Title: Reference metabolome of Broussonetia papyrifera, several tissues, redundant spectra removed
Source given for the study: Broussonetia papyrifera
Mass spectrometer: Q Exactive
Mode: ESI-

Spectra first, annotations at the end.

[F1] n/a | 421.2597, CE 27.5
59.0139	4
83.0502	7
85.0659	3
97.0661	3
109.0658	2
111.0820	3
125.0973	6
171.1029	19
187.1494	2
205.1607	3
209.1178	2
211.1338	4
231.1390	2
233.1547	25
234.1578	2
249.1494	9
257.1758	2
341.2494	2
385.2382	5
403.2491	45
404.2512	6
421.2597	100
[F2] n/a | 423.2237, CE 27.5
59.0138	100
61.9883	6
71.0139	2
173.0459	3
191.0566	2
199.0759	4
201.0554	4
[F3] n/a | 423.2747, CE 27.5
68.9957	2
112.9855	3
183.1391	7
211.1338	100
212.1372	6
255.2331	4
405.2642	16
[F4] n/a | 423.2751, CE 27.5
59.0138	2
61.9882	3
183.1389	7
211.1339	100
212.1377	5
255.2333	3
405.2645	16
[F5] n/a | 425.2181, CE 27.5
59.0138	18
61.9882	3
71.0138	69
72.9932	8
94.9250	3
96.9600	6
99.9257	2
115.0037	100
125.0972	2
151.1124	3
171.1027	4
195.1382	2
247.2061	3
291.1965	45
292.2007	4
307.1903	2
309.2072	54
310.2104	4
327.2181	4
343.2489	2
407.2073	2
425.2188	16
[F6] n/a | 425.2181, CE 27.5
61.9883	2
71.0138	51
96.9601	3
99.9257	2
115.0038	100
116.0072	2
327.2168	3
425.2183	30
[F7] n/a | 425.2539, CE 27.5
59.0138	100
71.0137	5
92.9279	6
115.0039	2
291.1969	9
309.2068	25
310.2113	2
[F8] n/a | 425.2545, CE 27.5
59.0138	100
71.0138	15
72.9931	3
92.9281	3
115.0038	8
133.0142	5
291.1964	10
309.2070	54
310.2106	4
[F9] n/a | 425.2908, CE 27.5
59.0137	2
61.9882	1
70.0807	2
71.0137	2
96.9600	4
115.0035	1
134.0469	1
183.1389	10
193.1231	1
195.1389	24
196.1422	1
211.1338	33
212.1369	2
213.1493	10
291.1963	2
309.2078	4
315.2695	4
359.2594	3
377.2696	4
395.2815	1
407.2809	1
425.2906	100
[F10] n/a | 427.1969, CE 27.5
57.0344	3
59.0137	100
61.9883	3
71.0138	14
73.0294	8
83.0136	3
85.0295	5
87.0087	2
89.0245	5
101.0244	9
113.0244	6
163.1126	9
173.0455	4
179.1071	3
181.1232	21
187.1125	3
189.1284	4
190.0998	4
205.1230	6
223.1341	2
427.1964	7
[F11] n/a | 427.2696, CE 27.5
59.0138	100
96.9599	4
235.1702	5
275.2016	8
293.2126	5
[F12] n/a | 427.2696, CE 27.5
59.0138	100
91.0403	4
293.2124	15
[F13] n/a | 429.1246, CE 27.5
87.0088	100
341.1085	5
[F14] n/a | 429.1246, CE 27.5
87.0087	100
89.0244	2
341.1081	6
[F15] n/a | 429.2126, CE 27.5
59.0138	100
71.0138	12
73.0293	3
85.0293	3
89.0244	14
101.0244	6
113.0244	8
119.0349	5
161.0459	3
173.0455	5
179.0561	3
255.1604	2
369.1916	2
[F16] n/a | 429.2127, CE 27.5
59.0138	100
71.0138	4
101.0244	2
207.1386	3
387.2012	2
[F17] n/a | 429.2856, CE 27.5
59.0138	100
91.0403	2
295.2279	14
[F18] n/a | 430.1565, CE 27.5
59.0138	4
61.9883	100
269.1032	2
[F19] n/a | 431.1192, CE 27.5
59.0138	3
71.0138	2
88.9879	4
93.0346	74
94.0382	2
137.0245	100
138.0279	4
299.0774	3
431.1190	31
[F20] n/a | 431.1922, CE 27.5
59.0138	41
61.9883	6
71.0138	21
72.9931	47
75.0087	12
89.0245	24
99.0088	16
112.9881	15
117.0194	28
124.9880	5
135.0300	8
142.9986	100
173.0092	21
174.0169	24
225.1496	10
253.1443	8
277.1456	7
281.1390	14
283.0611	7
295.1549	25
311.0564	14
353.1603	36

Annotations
F1 (421.2597): Ion formula C24H37O6-; adduct and structure open. (p = 1.00).
Fragment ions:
59.0139 = C2H3O2-
83.0502 = C5H7O-
85.0659 = C5H9O-
97.0661 = C6H9O-
109.0658 = C7H9O-
111.0820 = C7H11O-
125.0973 = C8H13O-
171.1029 = C9H15O3-
187.1494 = C14H19-
205.1607 = C14H21O-
211.1338 = C12H19O3-
231.1390 = C15H19O2- (C9H18O4 lost)
233.1547 = C15H21O2- (C9H16O4 lost)
257.1758 = C14H25O4- (C10H12O2 lost)
341.2494 = C23H33O2- (CH4O4 lost)
403.2491 = C24H35O5- (H2O lost)
421.2597 = C24H37O6- (precursor)
F2 (423.2237): No confident match or formula.
F3 (423.2747): Ion formula C24H39O6-; adduct and structure open. (p = 1.00).
Fragment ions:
183.1391 = C11H19O2-
211.1338 = C12H19O3-
F4 (423.2751): Ion formula C24H39O6-; adduct and structure open.
Fragment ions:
183.1389 = C11H19O2-
211.1339 = C12H19O3-
F5 (425.2181): Ion formula C22H33O8-; adduct and structure open.
Fragment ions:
59.0138 = C2H3O2-
71.0138 = C3H3O2-
72.9932 = C2HO3-
115.0037 = C4H3O4-
171.1027 = C9H15O3-
291.1965 = C18H27O3- (C4H6O5 lost)
309.2072 = C18H29O4- (C4H4O4 lost)
425.2188 = C22H33O8- (precursor)
F6 (425.2181): Ion C22H33O8-, likely [M-H]- of C22H34O8; structure open.
Fragment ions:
71.0138 = C3H3O2-
115.0038 = C4H3O4-
425.2183 = C22H33O8- (precursor)
F7 (425.2539): Ion formula C23H37O7-; adduct and structure open. (p = 0.97).
Fragment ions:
59.0138 = C2H3O2-
71.0137 = C3H3O2-
291.1969 = C18H27O3- (C5H10O4 lost)
F8 (425.2545): Ion formula C23H37O7-; adduct and structure open. (p = 0.97).
Fragment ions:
59.0138 = C2H3O2-
71.0138 = C3H3O2-
115.0038 = C4H3O4-
133.0142 = C4H5O5-
F9 (425.2908): Ion formula C24H41O6-; adduct and structure open. Likely class: Fatty Acyls.
Fragment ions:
59.0137 = C2H3O2-
71.0137 = C3H3O2-
183.1389 = C11H19O2-
195.1389 = C12H19O2-
211.1338 = C12H19O3-
309.2078 = C18H29O4- (C6H12O2 lost)
315.2695 = C22H35O- (C2H6O5 lost)
359.2594 = C23H35O3- (CH6O3 lost)
425.2906 = C24H41O6- (precursor)
F10 (427.1969): Ion C21H31O9-, likely [M-H]- of C21H32O9; structure open. (p = 0.95).
Fragment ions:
59.0137 = C2H3O2-
71.0138 = C3H3O2-
73.0294 = C3H5O2-
85.0295 = C4H5O2-
89.0245 = C3H5O3-
101.0244 = C4H5O3-
113.0244 = C5H5O3-
163.1126 = C11H15O-
173.0455 = C7H9O5-
181.1232 = C11H17O2-
427.1964 = C21H31O9- (precursor)
F11 (427.2696): Ion formula C23H39O7-; adduct and structure open. (p = 1.00).
Fragment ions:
59.0138 = C2H3O2-
235.1702 = C15H23O2- (C8H16O5 lost)
275.2016 = C18H27O2- (C5H12O5 lost)
293.2126 = C18H29O3- (C5H10O4 lost)
F12 (427.2696): Ion formula C23H39O7-; adduct and structure open. (p = 1.00).
Fragment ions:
59.0138 = C2H3O2-
293.2124 = C18H29O3- (C5H10O4 lost)
F13 (429.1246): Ion C15H25O14-, likely [M-H]- of C15H26O14; structure open.
Fragment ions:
87.0088 = C3H3O3-
F14 (429.1246): Ion C15H25O14-, likely [M-H]- of C15H26O14; structure open.
Fragment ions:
87.0087 = C3H3O3-
F15 (429.2126): Ion C21H33O9-, likely [M-H]- of C21H34O9; structure open. (p = 0.74).
Fragment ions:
59.0138 = C2H3O2-
71.0138 = C3H3O2-
89.0244 = C3H5O3-
101.0244 = C4H5O3-
113.0244 = C5H5O3-
119.0349 = C4H7O4-
173.0455 = C7H9O5-
F16 (429.2127): Ion C21H33O9-, likely [M-H]- of C21H34O9; structure open.
Fragment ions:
59.0138 = C2H3O2-
F17 (429.2856): The ion is best explained as C23H41O7-.
Fragment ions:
59.0138 = C2H3O2-
295.2279 = C18H31O3- (C5H10O4 lost)
F18 (430.1565): Level 4: C15H28NO13-.
F19 (431.1192): Ion C18H23O12-, likely [M-H]- of C18H24O12; structure open. (p = 0.99).
Possible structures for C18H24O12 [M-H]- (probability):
O=C(OC1OC(COC2OCC(O)C(O)C2O)C(O)C(O)C1O)c1ccc(O)cc1 (in silico): 6%
O=C(O)c1ccc(OC2OC(COC3OCC(O)(CO)C3O)C(O)C(O)C2O)cc1: 4%
Apiosylglucosyl 4-hydroxybenzoate, O=C(OC1OC(COC2OCC(O)(CO)C2O)C(O)C(O)C1O)c1ccc(O)cc1: 4%
O=C(O)c1ccc(OC2OC(COC3OCC(O)C(O)C3O)C(O)C(O)C2O)cc1 (in silico): 3%
something else: 83%
Fragment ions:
93.0346 = C6H5O-
137.0245 = C7H5O3-
431.1190 = C18H23O12- (precursor)
F20 (431.1922): Ion formula C20H31O10-; adduct and structure open. (p = 0.98).
Fragment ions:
59.0138 = C2H3O2-
71.0138 = C3H3O2-
72.9931 = C2HO3-
75.0087 = C2H3O3-
89.0245 = C3H5O3-
99.0088 = C4H3O3-
112.9881 = C4HO4-
117.0194 = C4H5O4-
135.0300 = C4H7O5-
142.9986 = C5H3O5-
173.0092 = C6H5O6-
174.0169 = C6H6O6-•
225.1496 = C13H21O3-
277.1456 = C16H21O4- (C4H10O6 lost)
